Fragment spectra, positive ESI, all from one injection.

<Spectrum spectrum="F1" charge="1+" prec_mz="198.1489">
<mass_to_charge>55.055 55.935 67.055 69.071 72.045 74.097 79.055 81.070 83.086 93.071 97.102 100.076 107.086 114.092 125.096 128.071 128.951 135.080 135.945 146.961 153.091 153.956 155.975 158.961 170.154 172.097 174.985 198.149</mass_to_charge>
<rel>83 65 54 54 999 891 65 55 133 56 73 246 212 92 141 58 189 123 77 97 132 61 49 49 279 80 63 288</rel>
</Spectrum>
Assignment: Ion formula C11H20NO2+; adduct and structure open. Retention time: 3.5 min.
Fragment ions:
- 55.055 C4H7+
- 67.055 C5H7+
- 69.071 C5H9+
- 72.045 C3H6NO+
- 74.097 C4H12N+
- 79.055 C6H7+
- 81.070 C6H9+
- 83.086 C6H11+
- 93.071 C7H9+
- 97.102 C7H13+
- 100.076 C5H10NO+ loss of C6H10O
- 107.086 C8H11+ loss of C3H9NO2
- 114.092 C6H12NO+ loss of C5H8O
- 125.096 C8H13O+ loss of C3H7NO
- 128.071 C6H10NO2+ loss of C5H10
- 135.080 C9H11O+ loss of C2H9NO
- 153.091 C9H13O2+ loss of C2H7N
- 170.154 C10H20NO+ loss of CO
- 198.149 C11H20NO2+ (precursor)

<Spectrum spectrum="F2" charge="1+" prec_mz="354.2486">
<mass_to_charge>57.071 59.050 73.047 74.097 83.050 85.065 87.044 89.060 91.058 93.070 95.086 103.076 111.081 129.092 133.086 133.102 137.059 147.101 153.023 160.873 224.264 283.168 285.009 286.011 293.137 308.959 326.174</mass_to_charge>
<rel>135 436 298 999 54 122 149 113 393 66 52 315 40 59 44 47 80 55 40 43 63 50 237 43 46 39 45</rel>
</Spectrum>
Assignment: Ion formula C16H36NO7+; adduct and structure open. Retention time: 3.6 min.
Fragment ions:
- 57.071 C4H9+
- 59.050 C3H7O+
- 83.050 C5H7O+
- 85.065 C5H9O+
- 87.044 C4H7O2+
- 89.060 C4H9O2+
- 93.070 C7H9+
- 95.086 C7H11+
- 103.076 C5H11O2+
- 111.081 C7H11O+
- 129.092 C7H13O2+
- 137.059 C8H9O2+
- 147.101 C7H15O3+

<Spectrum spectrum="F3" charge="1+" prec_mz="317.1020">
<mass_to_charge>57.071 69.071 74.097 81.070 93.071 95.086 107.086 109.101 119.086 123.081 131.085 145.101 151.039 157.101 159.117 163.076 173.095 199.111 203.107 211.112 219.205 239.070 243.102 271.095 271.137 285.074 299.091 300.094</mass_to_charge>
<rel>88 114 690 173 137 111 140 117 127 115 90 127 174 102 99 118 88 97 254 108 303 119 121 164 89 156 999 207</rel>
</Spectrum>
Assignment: Likely formula C17H16O6 ([M+H]+, ion C17H17O6+). Retention time: 3.7 min.
Fragment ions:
- 57.071 C4H9+
- 69.071 C5H9+
- 81.070 C6H9+
- 93.071 C7H9+
- 95.086 C7H11+
- 107.086 C8H11+
- 119.086 C9H11+
- 123.081 C8H11O+
- 131.085 C10H11+
- 151.039 C8H7O3+
- 157.101 C12H13+
- 163.076 C10H11O2+
- 199.111 C14H15O+
- 203.107 C13H15O2+
- 211.112 C15H15O+
- 239.070 C15H11O3+ loss of C2H6O3
- 243.102 C15H15O3+ loss of C2H2O3
- 299.091 C17H15O5+ loss of H2O

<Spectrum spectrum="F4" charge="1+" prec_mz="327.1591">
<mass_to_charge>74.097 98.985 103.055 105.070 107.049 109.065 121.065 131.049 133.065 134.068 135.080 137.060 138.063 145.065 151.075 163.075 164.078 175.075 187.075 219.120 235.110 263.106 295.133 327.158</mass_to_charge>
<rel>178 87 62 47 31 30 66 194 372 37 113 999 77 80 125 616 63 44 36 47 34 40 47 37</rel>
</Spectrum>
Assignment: Ion formula C20H23O4+; adduct and structure open. Retention time: 3.7 min.
Fragment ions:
- 103.055 C8H7+
- 105.070 C8H9+
- 121.065 C8H9O+
- 131.049 C9H7O+
- 133.065 C9H9O+
- 135.080 C9H11O+
- 137.060 C8H9O2+
- 145.065 C10H9O+
- 151.075 C9H11O2+
- 163.075 C10H11O2+
- 175.075 C11H11O2+
- 295.133 C19H19O3+ loss of CH4O
- 327.158 C20H23O4+ (precursor)
Structure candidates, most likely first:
- Secoisolariciresinol, COc1cc(CC(CO)C(CO)Cc2ccc(O)c(OC)c2)ccc1O as [M+H-2H2O]+, p=0.30
- COc1ccc2c(c1)CC(C1COc3ccc(OC)cc3C1)CO2 as [M+H]+, p=0.03
- other, p=0.67

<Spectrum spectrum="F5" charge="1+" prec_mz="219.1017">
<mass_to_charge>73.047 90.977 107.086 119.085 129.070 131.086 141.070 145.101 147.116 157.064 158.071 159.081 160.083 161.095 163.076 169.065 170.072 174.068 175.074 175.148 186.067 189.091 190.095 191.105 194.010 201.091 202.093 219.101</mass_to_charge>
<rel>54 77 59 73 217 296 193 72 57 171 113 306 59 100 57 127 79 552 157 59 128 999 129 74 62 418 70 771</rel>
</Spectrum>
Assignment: Ion formula C13H15O3+; adduct and structure open. Retention time: 3.9 min.
Fragment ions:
- 107.086 C8H11+
- 119.085 C9H11+
- 129.070 C10H9+ loss of C3H6O3
- 131.086 C10H11+ loss of C3H4O3
- 141.070 C11H9+ loss of C2H6O3
- 157.064 C11H9O+ loss of C2H6O2
- 159.081 C11H11O+ loss of C2H4O2
- 163.076 C10H11O2+ loss of C3H4O
- 169.065 C12H9O+ loss of CH6O2
- 174.068 C11H10O2+•
- 186.067 C12H10O2+•
- 189.091 C12H13O2+ loss of CH2O
- 201.091 C13H13O2+ loss of H2O
- 219.101 C13H15O3+ (precursor)

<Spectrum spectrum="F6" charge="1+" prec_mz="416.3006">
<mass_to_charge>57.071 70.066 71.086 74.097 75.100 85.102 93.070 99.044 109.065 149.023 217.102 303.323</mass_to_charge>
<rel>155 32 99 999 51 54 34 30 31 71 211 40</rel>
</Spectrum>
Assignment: Ion formula C22H42NO6+; adduct and structure open. Retention time: 4.0 min.
Fragment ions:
- 57.071 C4H9+
- 71.086 C5H11+
- 74.097 C4H12N+
- 85.102 C6H13+
- 149.023 C8H5O3+

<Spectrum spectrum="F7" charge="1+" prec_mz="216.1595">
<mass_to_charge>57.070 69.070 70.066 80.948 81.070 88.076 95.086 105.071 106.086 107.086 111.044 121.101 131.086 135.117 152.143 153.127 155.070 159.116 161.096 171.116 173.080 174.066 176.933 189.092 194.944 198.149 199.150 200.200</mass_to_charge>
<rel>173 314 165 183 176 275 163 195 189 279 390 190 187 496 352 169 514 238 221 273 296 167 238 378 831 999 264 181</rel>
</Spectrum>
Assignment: Ion formula C11H22NO3+; adduct and structure open. Retention time: 4.0 min.
Fragment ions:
- 57.070 C4H9+
- 69.070 C5H9+
- 81.070 C6H9+
- 95.086 C7H11+
- 105.071 C8H9+
- 107.086 C8H11+
- 111.044 C6H7O2+
- 131.086 C10H11+ loss of CH11NO3
- 152.143 C10H18N+ loss of CH2O2 + H2O
- 153.127 C10H17O+ loss of CH5NO2
- 198.149 C11H20NO2+ loss of H2O

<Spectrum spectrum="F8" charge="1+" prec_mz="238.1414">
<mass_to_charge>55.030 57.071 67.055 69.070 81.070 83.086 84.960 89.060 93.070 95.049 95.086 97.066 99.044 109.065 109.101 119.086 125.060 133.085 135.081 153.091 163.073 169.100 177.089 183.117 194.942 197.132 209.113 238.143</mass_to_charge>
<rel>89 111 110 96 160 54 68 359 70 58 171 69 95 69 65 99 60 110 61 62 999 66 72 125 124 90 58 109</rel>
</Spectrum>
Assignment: Ion formula C11H21NNaO3+; adduct and structure open. This ion alone may not settle the call. Retention time: 4.0 min.
Fragment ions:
- 57.071 C4H9+
- 67.055 C5H7+
- 69.070 C5H9+
- 81.070 C6H9+
- 83.086 C6H11+
- 93.070 C7H9+
- 95.049 C6H7O+
- 95.086 C7H11+
- 97.066 C6H9O+
- 99.044 C5H7O2+
- 109.065 C7H9O+
- 109.101 C8H13+
- 119.086 C9H11+
- 125.060 C7H9O2+
- 135.081 C9H11O+
- 153.091 C9H13O2+ loss of C2H8NNaO
- 163.073 C8H12NaO2+ loss of C3H9NO
- 177.089 C9H14NaO2+ loss of C2H7NO
- 238.143 C11H21NNaO3+ (precursor)

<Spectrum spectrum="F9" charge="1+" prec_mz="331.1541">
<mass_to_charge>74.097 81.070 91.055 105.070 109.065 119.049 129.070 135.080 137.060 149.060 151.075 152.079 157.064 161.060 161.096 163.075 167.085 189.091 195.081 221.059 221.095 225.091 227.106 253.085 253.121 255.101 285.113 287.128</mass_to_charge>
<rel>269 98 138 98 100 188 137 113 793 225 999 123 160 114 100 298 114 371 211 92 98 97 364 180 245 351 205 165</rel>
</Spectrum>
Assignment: Likely formula C19H22O5 ([M+H]+, ion C19H23O5+). Retention time: 4.0 min.
Fragment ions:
- 81.070 C6H9+
- 91.055 C7H7+
- 105.070 C8H9+
- 109.065 C7H9O+
- 119.049 C8H7O+
- 129.070 C10H9+
- 135.080 C9H11O+
- 137.060 C8H9O2+
- 149.060 C9H9O2+
- 151.075 C9H11O2+
- 157.064 C11H9O+
- 161.060 C10H9O2+
- 161.096 C11H13O+
- 163.075 C10H11O2+
- 167.085 C13H11+
- 189.091 C12H13O2+
- 195.081 C14H11O+
- 221.095 C16H13O+
- 225.091 C15H13O2+
- 227.106 C15H15O2+
- 253.085 C16H13O3+ loss of C3H10O2
- 255.101 C16H15O3+ loss of C3H8O2
- 285.113 C17H17O4+ loss of C2H6O
- 287.128 C17H19O4+ loss of C2H4O

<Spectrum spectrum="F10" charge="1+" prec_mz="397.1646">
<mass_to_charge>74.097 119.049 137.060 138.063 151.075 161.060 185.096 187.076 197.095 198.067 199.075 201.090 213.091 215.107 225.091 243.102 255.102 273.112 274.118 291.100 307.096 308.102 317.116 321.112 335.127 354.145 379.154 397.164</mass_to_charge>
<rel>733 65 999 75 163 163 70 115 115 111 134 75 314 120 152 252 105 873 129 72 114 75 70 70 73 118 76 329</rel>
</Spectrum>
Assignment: Ion formula C23H25O6+; adduct and structure open. Retention time: 4.0 min.
Fragment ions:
- 119.049 C8H7O+
- 137.060 C8H9O2+
- 151.075 C9H11O2+
- 161.060 C10H9O2+
- 185.096 C13H13O+
- 187.076 C12H11O2+
- 198.067 C13H10O2+•
- 199.075 C13H11O2+
- 213.091 C14H13O2+
- 215.107 C14H15O2+
- 225.091 C15H13O2+
- 243.102 C15H15O3+
- 255.102 C16H15O3+
- 273.112 C16H17O4+
- 307.096 C19H15O4+ loss of C4H10O2
- 321.112 C20H17O4+ loss of C3H8O2
- 379.154 C23H23O5+ loss of H2O
- 397.164 C23H25O6+ (precursor)

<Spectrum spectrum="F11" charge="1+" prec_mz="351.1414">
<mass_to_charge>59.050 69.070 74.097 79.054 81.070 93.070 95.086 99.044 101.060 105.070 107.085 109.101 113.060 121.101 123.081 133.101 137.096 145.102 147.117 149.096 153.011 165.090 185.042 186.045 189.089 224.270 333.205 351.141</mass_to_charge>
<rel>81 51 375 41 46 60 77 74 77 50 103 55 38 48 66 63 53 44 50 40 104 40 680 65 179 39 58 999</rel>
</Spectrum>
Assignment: Likely formula C16H24O7 ([M+Na]+, ion C16H24NaO7+). Retention time: 4.0 min.
Fragment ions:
- 59.050 C3H7O+
- 69.070 C5H9+
- 79.054 C6H7+
- 81.070 C6H9+
- 93.070 C7H9+
- 95.086 C7H11+
- 99.044 C5H7O2+
- 101.060 C5H9O2+
- 105.070 C8H9+
- 107.085 C8H11+
- 109.101 C8H13+
- 113.060 C6H9O2+
- 123.081 C8H11O+
- 137.096 C9H13O+
- 149.096 C10H13O+
- 165.090 C10H13O2+
- 185.042 C6H10NaO5+
- 189.089 C10H14NaO2+
- 351.141 C16H24NaO7+ (precursor)

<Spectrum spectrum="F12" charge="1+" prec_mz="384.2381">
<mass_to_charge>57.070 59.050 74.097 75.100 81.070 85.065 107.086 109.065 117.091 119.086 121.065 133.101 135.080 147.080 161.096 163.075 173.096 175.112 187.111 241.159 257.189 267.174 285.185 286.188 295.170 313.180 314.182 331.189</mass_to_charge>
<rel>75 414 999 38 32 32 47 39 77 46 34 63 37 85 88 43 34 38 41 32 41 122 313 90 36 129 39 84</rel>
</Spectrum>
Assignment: Ion formula C20H34NO6+; adduct and structure open. Retention time: 4.1 min.
Fragment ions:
- 57.070 C4H9+
- 59.050 C3H7O+
- 107.086 C8H11+
- 117.091 C6H13O2+
- 119.086 C9H11+
- 147.080 C10H11O+
- 161.096 C11H13O+
- 163.075 C10H11O2+
- 187.111 C13H15O+
- 257.189 C18H25O+
- 267.174 C19H23O+
- 285.185 C19H25O2+ loss of CH9NO4
- 313.180 C20H25O3+ loss of H9NO3

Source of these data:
Source given for the study: environmental samples
MS platform: Q Exactive HF
Preparation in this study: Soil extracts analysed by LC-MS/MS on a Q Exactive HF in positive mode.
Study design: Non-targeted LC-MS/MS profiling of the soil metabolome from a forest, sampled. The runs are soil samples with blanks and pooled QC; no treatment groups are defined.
Sample: material: forest soil; setting: forest; method: positive mode LC-MS/MS, Q Exactive HF
Project: Tuebingen Forest Soil Meta-Metabolome
Tags: Soil, Meta-Metabolome
MassIVE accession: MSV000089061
